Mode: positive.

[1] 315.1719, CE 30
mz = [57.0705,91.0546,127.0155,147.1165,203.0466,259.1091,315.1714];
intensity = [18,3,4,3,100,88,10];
assignment = ["C4H9+","","","","C8H12O4P+","","precursor"]
Interpretation: C16H28O4P+; most likely C16H27O4P as [M+H]+. No structure assigned.
Ranked candidates for C16H27O4P [M+H]+: COP(=O)(OC)Oc1ccc(C(C)(C)C)cc1C(C)(C)C (in silico) (0.19); other (0.81)

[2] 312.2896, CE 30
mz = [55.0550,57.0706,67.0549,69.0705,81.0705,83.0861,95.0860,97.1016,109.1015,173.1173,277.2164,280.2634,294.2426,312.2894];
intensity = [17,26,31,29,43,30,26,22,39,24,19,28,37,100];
assignment = ["C4H7+","C4H9+","C5H7+","C5H9+","C6H9+","C6H11+","C7H11+","C7H13+","C8H13+","","","","","precursor"]
Interpretation: Composition C19H38NO2+; not identified further.

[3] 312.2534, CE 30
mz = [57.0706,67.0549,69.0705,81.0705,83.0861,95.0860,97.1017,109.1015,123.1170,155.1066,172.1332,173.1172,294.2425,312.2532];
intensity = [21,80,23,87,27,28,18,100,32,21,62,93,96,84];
assignment = ["C4H9+","C5H7+","C5H9+","C6H9+","C6H11+","C7H11+","C7H13+","C8H13+","C9H15+","C9H15O2+","C9H18NO2+","C9H17O3+","","precursor"]
Interpretation: Composition C18H34NO3+; not identified further.

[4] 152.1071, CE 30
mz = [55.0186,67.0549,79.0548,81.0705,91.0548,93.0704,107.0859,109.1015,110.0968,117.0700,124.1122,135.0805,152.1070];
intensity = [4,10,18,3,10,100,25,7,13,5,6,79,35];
assignment = ["","C5H7+","C6H7+","","C7H7+","C7H9+","C8H11+","C8H13+","C7H12N+","C9H9+","C8H14N+","C9H11O+","precursor"]
Interpretation: Composition C9H14NO+; not identified further.

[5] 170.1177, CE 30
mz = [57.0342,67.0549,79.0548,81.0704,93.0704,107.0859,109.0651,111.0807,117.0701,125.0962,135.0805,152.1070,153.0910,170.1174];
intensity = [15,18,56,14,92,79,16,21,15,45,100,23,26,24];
assignment = ["C3H5O+","C5H7+","C6H7+","C6H9+","C7H9+","C8H11+","C7H9O+","C7H11O+","C9H9+","C8H13O+","C9H11O+","C9H14NO+","C9H13O2+","precursor"]
Interpretation: Composition C9H16NO2+; not identified further.

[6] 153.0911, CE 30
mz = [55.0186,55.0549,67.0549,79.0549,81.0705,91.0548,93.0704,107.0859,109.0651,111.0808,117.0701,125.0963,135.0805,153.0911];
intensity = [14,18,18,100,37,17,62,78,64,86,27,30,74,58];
assignment = ["C3H3O+","C4H7+","C5H7+","C6H7+","C6H9+","C7H7+","C7H9+","C8H11+","C7H9O+","C7H11O+","C9H9+","C8H13O+","C9H11O+","precursor"]
Interpretation: Composition C9H13O2+; not identified further.

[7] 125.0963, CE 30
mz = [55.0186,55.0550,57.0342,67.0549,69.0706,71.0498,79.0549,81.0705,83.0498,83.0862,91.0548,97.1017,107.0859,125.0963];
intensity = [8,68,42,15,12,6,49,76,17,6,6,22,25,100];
assignment = ["C3H3O+","C4H7+","C3H5O+","C5H7+","C5H9+","C4H7O+","C6H7+","C6H9+","C5H7O+","C6H11+","C7H7+","C7H13+","C8H11+","precursor"]
Interpretation: Composition C8H13O+; not identified further. Possibly an in-source product of scan 5.

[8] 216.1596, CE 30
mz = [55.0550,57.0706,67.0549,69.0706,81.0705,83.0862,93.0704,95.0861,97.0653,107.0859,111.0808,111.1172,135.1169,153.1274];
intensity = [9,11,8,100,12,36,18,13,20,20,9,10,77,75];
assignment = ["C4H7+","C4H9+","C5H7+","C5H9+","C6H9+","C6H11+","C7H9+","C7H11+","C6H9O+","C8H11+","C7H11O+","C8H15+","C10H15+","C10H17O+"]
Interpretation: C11H22NO3+; most likely C11H18O3 as [M+NH4]+. No structure assigned.

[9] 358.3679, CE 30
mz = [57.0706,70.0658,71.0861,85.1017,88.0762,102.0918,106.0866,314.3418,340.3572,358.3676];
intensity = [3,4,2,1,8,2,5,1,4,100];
assignment = ["C4H9+","","C5H11+","C6H13+","","","","","","precursor"]
Interpretation: Composition C22H48NO2+; not identified further.

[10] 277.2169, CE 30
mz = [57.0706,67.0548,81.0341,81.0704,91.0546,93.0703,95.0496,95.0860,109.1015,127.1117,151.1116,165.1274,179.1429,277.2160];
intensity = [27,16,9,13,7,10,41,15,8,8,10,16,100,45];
assignment = ["C4H9+","C5H7+","C5H5O+","C6H9+","C7H7+","C7H9+","C6H7O+","C7H11+","C8H13+","C8H15O+","C10H15O+","C11H17O+","C12H19O+","precursor"]
Interpretation: Composition C18H29O2+; not identified further.

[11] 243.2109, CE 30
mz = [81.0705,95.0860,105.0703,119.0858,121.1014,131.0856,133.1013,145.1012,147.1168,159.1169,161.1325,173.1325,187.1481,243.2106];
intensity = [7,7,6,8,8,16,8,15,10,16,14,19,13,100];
assignment = ["C6H9+","C7H11+","C8H9+","C9H11+","C9H13+","C10H11+","C10H13+","C11H13+","C11H15+","C12H15+","C12H17+","C13H17+","C14H19+","precursor"]
Interpretation: Composition C18H27+; not identified further.
Ranked candidates for C18H28O [M+H-H2O]+: CCC=CCC=CCC=CC=CC(O)CC=CCC (in silico) (0.04); CCC=CCC=CC=CC(O)CC=CCC=CCC (in silico) (0.03); CCC=CCC=CCC=CCC=CC=CC(O)CC (in silico) (0.03); other (0.90)

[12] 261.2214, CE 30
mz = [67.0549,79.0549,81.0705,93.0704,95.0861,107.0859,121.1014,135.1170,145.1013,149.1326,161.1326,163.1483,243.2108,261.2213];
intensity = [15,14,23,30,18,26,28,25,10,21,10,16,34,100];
assignment = ["C5H7+","C6H7+","C6H9+","C7H9+","C7H11+","C8H11+","C9H13+","C10H15+","C11H13+","C11H17+","C12H17+","C12H19+","C18H27+","precursor"]
Interpretation: Composition C18H29O+; not identified further.

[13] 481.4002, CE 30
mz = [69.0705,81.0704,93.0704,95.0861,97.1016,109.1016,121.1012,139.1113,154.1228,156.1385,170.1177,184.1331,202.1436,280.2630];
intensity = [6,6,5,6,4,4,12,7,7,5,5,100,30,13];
assignment = ["C5H9+","C6H9+","C7H9+","C7H11+","C7H13+","C8H13+","C9H13+","C9H15O+","C9H16NO+","C9H18NO+","C9H16NO2+","C10H18NO2+","C10H20NO3+",""]
Interpretation: Composition C28H53N2O4+; not identified further.

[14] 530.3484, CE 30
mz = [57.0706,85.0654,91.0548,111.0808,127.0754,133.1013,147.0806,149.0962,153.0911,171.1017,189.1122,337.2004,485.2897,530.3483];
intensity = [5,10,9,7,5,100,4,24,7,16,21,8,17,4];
assignment = ["C4H9+","C5H9O+","C7H7+","C7H11O+","C7H11O2+","C10H13+","","C10H13O+","C9H13O2+","C9H15O3+","C9H17O4+","","","precursor"]
Interpretation: C31H48NO6+; most likely C31H44O6 as [M+NH4]+. No structure assigned.

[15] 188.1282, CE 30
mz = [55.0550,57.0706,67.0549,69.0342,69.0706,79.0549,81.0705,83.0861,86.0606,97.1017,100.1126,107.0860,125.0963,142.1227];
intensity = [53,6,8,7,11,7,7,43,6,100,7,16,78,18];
assignment = ["C4H7+","C4H9+","C5H7+","C4H5O+","C5H9+","C6H7+","C6H9+","C6H11+","C4H8NO+","C7H13+","C6H14N+","C8H11+","C8H13O+","C8H16NO+"]
Interpretation: C9H18NO3+; most likely C9H17NO3 as [M+H]+. No structure assigned. Class: Fatty Acyls.

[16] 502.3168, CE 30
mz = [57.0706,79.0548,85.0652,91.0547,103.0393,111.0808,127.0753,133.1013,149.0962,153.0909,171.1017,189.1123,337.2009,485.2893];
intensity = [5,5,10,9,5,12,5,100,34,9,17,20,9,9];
assignment = ["","C6H7+","C5H9O+","C7H7+","","","","C10H13+","C10H13O+","C9H13O2+","C9H15O3+","C9H17O4+","",""]
Interpretation: [M+NH4]+ of C29H40O6; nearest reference CCCc1ccc(C2OC(C(O)CO)C3OC(c4ccc(CCC)cc4)OC(CCC)C3O2)cc1, or a close isomer.

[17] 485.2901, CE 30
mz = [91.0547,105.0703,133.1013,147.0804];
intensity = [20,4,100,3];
assignment = ["C7H7+","C8H9+","C10H13+","C10H11O+"]
Interpretation: [M+H]+ of C29H40O6; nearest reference C1(CCC)OC(c2ccc(CCC)cc2)OC2C(C(O)CO)OC(c3ccc(CCC)cc3)OC12, or a close isomer. Possibly an in-source product of scan 14.

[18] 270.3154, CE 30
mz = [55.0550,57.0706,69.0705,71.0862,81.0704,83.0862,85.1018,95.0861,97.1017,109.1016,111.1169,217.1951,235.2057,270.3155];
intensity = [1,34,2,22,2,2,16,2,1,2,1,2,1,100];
assignment = ["","C4H9+","C5H9+","C5H11+","","C6H11+","C6H13+","","","","","","","precursor"]
Interpretation: Composition C18H40N+; not identified further.

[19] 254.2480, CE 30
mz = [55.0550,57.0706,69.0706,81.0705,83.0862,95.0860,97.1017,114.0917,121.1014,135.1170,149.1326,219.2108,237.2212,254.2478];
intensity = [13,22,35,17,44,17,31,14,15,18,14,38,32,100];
assignment = ["C4H7+","C4H9+","C5H9+","C6H9+","C6H11+","C7H11+","C7H13+","C6H12NO+","C9H13+","C10H15+","","C16H27+","C16H29O+","precursor"]
Interpretation: Composition C16H32NO+; not identified further. Class: Fatty Acyls.

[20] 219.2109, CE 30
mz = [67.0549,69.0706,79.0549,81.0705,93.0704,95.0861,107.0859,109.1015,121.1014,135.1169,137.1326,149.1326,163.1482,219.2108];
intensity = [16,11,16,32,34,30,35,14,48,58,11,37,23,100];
assignment = ["C5H7+","C5H9+","C6H7+","C6H9+","C7H9+","C7H11+","C8H11+","C8H13+","C9H13+","C10H15+","C10H17+","C11H17+","C12H19+","precursor"]
Interpretation: Composition C16H27+; not identified further.

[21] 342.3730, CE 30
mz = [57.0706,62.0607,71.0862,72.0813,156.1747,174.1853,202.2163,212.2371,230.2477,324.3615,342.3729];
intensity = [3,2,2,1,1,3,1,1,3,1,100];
assignment = ["C4H9+","C2H8NO+","C5H11+","C4H10N+","C10H22N+","C10H24NO+","C12H28NO+","C14H30N+","C14H32NO+","","precursor"]
Interpretation: C22H48NO+; most likely C22H47NO as [M+H]+. No structure assigned.
Ranked candidates for C22H47NO [M+H]+: CCCCCCCCCCCCN(CCO)CCCCCCCC (in silico) (0.11); other (0.89)

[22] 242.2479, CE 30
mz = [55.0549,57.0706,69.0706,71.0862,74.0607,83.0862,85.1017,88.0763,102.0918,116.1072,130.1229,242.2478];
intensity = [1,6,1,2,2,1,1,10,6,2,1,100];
assignment = ["C4H7+","C4H9+","C5H9+","C5H11+","C3H8NO+","C6H11+","C6H13+","C4H10NO+","C5H12NO+","C6H14NO+","C7H16NO+","precursor"]
Interpretation: Composition C15H32NO+; not identified further. Class: Fatty Acyls.

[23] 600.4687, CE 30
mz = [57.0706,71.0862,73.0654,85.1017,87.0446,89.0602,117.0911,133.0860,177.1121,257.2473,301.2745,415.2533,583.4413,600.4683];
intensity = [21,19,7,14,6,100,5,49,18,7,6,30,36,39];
assignment = ["C4H9+","C5H11+","C4H9O+","C6H13+","","C4H9O2+","C6H13O2+","C6H13O3+","C8H17O4+","","C18H37O3+","","","precursor"]
Interpretation: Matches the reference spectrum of Polidocanol. Formula C30H62O10, ion [M+NH4]+, structure CCCCCCCCCCCCOCCOCCOCCOCCOCCOCCOCCOCCOCCO. Branching and double-bond position are not determined by this spectrum.

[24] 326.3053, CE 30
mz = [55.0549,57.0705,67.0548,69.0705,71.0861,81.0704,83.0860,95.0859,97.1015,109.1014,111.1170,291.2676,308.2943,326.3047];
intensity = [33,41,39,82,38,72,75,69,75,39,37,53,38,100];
assignment = ["C4H7+","C4H9+","C5H7+","C5H9+","C5H11+","C6H9+","C6H11+","C7H11+","C7H13+","C8H13+","C8H15+","","","precursor"]
Interpretation: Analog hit: FA 18:1 amide | [M+H]+ | delta +44.0262 | +C2H4O. So [M+H]+ of C20H39NO2. Treat the relationship as a lead only.

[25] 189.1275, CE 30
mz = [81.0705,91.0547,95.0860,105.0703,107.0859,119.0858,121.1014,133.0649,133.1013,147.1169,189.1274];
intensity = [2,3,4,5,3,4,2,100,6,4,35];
assignment = ["","","","C8H9+","","C9H11+","","C9H9O+","C10H13+","C11H15+","precursor"]
Interpretation: Best ion formula, uncertain: C13H17O+.

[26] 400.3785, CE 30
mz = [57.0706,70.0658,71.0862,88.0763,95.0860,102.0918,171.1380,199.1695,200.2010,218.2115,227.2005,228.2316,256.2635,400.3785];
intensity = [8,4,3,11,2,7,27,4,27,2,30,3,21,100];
assignment = ["C4H9+","","C5H11+","","C7H11+","","C10H19O2+","C12H23O2+","C12H26NO+","C12H28NO2+","C14H27O2+","","C16H34NO+","precursor"]
Interpretation: Composition C24H50NO3+; not identified further.

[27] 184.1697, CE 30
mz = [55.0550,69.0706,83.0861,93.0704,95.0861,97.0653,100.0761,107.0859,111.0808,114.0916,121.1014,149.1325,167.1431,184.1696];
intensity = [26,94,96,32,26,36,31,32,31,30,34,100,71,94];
assignment = ["C4H7+","C5H9+","C6H11+","C7H9+","C7H11+","C6H9O+","C5H10NO+","C8H11+","C7H11O+","C6H12NO+","C9H13+","C11H17+","C11H19O+","precursor"]
Interpretation: Composition C11H22NO+; not identified further.

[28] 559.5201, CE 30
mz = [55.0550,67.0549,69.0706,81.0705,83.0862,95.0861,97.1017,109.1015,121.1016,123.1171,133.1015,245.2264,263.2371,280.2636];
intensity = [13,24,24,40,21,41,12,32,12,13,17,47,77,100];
assignment = ["C4H7+","C5H7+","C5H9+","C6H9+","C6H11+","C7H11+","C7H13+","C8H13+","C9H13+","C9H15+","C10H13+","C18H29+","C18H31O+","C18H34NO+"]
Interpretation: Composition C36H67N2O2+; not identified further.

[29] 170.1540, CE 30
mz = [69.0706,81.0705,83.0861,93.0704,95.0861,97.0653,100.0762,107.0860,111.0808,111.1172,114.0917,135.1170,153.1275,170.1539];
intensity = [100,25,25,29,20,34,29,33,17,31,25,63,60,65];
assignment = ["C5H9+","C6H9+","C6H11+","C7H9+","C7H11+","C6H9O+","C5H10NO+","C8H11+","C7H11O+","C8H15+","C6H12NO+","C10H15+","C10H17O+","precursor"]
Interpretation: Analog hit: 10-Hydroxydecanoic acid | O=C(O)CCCCCCCCCO | [M+H-H2O]+ | delta -0.9840 | +HN -O. Ion formula C10H20NO+. Reads as O replaced by NH (such as acid to amide).

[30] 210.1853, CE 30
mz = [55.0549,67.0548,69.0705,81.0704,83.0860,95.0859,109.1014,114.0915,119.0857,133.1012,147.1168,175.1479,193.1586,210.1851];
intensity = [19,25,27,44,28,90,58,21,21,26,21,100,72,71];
assignment = ["C4H7+","C5H7+","C5H9+","C6H9+","C6H11+","C7H11+","C8H13+","C6H12NO+","","C10H13+","C11H15+","C13H19+","C13H21O+","precursor"]
Interpretation: Composition C13H24NO+; not identified further.

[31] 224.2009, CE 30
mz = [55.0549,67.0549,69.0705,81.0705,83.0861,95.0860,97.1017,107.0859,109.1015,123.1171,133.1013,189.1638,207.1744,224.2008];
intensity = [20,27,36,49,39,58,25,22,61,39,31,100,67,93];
assignment = ["C4H7+","C5H7+","C5H9+","C6H9+","C6H11+","C7H11+","C7H13+","C8H11+","C8H13+","C9H15+","","C14H21+","C14H23O+","precursor"]
Interpretation: Composition C14H26NO+; not identified further.

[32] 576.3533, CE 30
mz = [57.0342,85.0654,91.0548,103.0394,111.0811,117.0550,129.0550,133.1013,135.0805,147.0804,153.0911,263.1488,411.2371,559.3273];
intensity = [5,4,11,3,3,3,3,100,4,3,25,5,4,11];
assignment = ["C3H5O+","","C7H7+","","","","","C10H13+","C9H11O+","","C9H13O2+","","","C32H47O8+"]
Interpretation: C32H50NO8+; most likely C32H46O8 as [M+NH4]+. No structure assigned. Class: Benzene and substituted derivatives.

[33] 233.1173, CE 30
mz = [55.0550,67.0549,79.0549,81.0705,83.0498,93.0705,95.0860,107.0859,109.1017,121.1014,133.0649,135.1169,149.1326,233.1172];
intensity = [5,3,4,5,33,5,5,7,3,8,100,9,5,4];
assignment = ["C4H7+","","","C6H9+","C5H7O+","C7H9+","C7H11+","C8H11+","","C9H13+","C9H9O+","C10H15+","C11H17+","precursor"]
Interpretation: Composition C14H17O3+; not identified further.
